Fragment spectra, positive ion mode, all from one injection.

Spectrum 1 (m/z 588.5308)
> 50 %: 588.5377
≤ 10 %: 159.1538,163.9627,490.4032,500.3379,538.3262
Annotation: Unassigned. RT = 10.8 min

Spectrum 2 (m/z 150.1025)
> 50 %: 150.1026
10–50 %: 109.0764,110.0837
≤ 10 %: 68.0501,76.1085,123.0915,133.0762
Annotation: The ion is C8H12N3+. RT = 11.1 min.
Assigned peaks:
68.0501: C4H6N+ (C4H6N2 lost)
109.0764: C6H9N2+ (C2H3N lost)
123.0915: C7H11N2+ (HCN lost)
133.0762: C8H9N2+ (NH3 lost)
150.1026: precursor

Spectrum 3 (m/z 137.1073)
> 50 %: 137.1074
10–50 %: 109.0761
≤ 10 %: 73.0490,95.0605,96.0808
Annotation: The ion is C8H13N2+. RT = 11.2 min.
Assigned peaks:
95.0605: C5H7N2+ (C3H6 lost)
96.0808: C6H10N+ (C2H3N lost)
109.0761: C6H9N2+ (C2H4 lost)
137.1074: precursor

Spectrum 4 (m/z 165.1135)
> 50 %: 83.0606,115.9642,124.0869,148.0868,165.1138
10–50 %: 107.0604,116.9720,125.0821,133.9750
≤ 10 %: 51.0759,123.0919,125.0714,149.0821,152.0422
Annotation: The ion is C8H13N4+. RT = 11.6 min.
Assigned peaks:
83.0606: C4H7N2+ (C4H6N2 lost)
107.0604: C6H7N2+ (C2H6N2 lost)
123.0919: C7H11N2+ (CH2N2 lost)
124.0869: C6H10N3+ (C2H3N lost)
125.0821: C5H9N4+ (C3H4 lost)
148.0868: C8H10N3+ (NH3 lost)
149.0821: C7H9N4+ (CH4 lost)
165.1138: precursor

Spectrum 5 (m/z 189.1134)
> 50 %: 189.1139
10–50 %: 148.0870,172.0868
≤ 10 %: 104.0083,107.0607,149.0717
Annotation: The ion is C10H13N4+. RT = 11.7 min.
Assigned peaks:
107.0607: C6H7N2+ (C4H6N2 lost)
148.0870: C8H10N3+ (C2H3N lost)
172.0868: C10H10N3+ (NH3 lost)
189.1139: precursor

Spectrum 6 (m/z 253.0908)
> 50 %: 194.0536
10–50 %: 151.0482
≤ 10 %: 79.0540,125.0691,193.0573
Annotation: No confident match or formula. RT = 11.7 min

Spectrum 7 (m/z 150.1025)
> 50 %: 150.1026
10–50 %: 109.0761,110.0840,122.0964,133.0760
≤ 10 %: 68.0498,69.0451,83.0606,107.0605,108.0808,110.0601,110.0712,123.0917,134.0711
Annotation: The ion is C8H12N3+. RT = 11.8 min.
Assigned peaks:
68.0498: C4H6N+ (C4H6N2 lost)
69.0451: C3H5N2+ (C5H7N lost)
83.0606: C4H7N2+ (C4H5N lost)
107.0605: C6H7N2+ (C2H5N lost)
108.0808: C7H10N+ (CH2N2 lost)
109.0761: C6H9N2+ (C2H3N lost)
110.0712: C5H8N3+ (C3H4 lost)
123.0917: C7H11N2+ (HCN lost)
133.0760: C8H9N2+ (NH3 lost)
134.0711: C7H8N3+ (CH4 lost)
150.1026: precursor

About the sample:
Sample origin: Mus musculus
Instrument: Q Exactive
Preparation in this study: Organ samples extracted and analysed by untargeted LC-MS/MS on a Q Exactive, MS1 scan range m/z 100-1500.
Run details: sex: female; material: brain
Data set: ABX 3D Mouse Plates 22-28
MassIVE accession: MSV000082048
